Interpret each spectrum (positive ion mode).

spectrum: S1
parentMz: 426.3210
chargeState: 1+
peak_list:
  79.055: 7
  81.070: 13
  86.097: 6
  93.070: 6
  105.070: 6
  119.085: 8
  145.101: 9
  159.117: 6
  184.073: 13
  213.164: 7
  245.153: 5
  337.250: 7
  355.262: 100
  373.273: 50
The ion is C24H44NO5+. RT 5.6 min.

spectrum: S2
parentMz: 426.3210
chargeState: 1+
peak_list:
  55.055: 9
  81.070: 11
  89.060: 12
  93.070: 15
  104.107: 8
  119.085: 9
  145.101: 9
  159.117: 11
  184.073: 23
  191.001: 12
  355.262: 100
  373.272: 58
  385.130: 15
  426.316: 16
The ion is C24H44NO5+. RT 5.6 min.

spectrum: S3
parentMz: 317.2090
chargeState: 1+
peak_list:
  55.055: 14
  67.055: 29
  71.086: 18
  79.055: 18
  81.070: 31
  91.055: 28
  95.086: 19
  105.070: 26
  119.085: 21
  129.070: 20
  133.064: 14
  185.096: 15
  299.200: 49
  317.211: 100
The ion is C20H29O3+. RT 5.7 min.

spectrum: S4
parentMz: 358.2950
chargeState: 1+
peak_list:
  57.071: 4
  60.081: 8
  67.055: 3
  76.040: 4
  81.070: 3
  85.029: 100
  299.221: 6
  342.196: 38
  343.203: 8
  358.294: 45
acylcarnitine; CAR 13:0; C20H39NO4; [M+H]+. RT 5.7 min.

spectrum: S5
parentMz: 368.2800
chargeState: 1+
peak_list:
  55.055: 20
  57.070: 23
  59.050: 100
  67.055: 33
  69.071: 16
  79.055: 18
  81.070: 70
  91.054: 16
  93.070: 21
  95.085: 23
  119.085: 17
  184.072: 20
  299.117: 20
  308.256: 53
The ion is C21H38NO4+. RT 5.7 min.

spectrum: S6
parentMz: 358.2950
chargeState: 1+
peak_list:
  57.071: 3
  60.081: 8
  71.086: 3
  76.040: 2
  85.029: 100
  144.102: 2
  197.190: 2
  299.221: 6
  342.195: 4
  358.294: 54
CAR 13:0, C20H39NO4, [M+H]+; acylcarnitine by its class-specific fragments. The spectrum gives chain length, not branching or attachment site. RT 5.8 min.

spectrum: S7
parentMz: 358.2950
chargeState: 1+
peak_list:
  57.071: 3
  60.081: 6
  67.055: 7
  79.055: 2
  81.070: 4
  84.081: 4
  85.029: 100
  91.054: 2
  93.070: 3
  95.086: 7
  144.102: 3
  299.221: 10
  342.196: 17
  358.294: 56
[M+H]+ of CAR 13:0, C20H39NO4 (rule-based lipid annotation). RT 5.8 min.

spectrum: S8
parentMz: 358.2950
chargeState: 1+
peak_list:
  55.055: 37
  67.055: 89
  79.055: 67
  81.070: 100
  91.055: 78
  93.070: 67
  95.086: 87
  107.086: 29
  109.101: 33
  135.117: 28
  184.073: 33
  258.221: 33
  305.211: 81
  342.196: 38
Precursor ion composition C20H40NO4+; no structure assigned. RT 6.0 min.

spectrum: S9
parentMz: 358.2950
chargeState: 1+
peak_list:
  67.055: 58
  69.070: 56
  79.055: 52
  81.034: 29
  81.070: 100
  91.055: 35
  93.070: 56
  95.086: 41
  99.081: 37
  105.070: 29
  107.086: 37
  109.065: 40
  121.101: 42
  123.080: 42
Level 3: related to the [M+NH4]+ ion of 14-hydroxy-14-(hydroxymethyl)-5,9-dimethyltetracyclo[11.2.1.0,.0,]hexadecane-5-carboxylic acid, CC1(C(=O)O)CCCC2(C)C3CCC4CC3(CCC12)CC4(O)CO, with +H4 (+4.0313 Da). That gives C20H36O4 ([M+NH4]+). The link is tentative. RT 6.2 min.

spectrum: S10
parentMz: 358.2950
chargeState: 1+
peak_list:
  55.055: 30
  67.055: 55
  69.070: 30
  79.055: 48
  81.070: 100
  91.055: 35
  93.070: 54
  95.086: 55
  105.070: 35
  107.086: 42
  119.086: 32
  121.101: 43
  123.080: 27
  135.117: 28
Level 3: related to the [M+NH4]+ ion of 14-hydroxy-14-(hydroxymethyl)-5,9-dimethyltetracyclo[11.2.1.0,.0,]hexadecane-5-carboxylic acid, CC1(C(=O)O)CCCC2(C)C3CCC4CC3(CCC12)CC4(O)CO, with +H4 (+4.0313 Da). So [M+NH4]+ of C20H36O4. The link is tentative. RT 6.3 min.

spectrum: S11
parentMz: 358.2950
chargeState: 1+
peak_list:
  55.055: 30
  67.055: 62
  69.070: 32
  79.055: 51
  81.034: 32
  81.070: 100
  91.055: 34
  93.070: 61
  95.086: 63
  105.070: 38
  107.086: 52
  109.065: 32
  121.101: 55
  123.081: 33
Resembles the [M+NH4]+ spectrum of 14-hydroxy-14-(hydroxymethyl)-5,9-dimethyltetracyclo[11.2.1.0,.0,]hexadecane-5-carboxylic acid (CC1(C(=O)O)CCCC2(C)C3CCC4CC3(CCC12)CC4(O)CO, m/z 354.2639); the precursor differs by +H4. Formula C20H36O4, [M+NH4]+. The link is tentative. RT 6.3 min.

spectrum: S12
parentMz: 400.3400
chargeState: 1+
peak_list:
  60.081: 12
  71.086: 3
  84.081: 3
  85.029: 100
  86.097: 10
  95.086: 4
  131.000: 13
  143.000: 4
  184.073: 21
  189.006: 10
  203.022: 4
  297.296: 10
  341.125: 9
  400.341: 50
The ion is C23H46NO4+. RT 6.6 min.

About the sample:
Organism or sample type: Papio
MS platform: Q Exactive
Preparation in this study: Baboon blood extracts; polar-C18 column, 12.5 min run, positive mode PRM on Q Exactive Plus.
Material: blood
Method: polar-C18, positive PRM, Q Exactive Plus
Title: Massive UTEP BB Pos PRM 04192019
Accession: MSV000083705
